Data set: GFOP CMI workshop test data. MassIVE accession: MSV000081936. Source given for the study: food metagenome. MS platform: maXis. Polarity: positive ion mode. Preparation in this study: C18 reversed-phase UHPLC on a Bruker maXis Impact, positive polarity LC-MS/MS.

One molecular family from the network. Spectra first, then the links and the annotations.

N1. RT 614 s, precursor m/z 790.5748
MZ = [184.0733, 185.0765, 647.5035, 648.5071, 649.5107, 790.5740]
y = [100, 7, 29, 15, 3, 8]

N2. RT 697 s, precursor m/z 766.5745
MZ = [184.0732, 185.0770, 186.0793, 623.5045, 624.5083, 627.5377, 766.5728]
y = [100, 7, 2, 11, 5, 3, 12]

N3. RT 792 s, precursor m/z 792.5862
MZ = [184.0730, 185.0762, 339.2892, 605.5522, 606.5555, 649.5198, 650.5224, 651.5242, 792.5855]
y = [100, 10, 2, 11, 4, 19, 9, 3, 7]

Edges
N3 = N1 +H2 (2.0114)
N3 = N2 +C2H2 (26.0117)

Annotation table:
N3: Lipid: PC O-38:6 (C46H82NO7P, [M+H]+). Sum composition; the individual chains are not resolved.
N1: [M+H]+ of PC O-38:7, C46H80NO7P (rule-based lipid annotation).
N2: [M+H]+ of PC O-36:5, C44H80NO7P (rule-based lipid annotation). Only the total of carbons and double bonds is known.
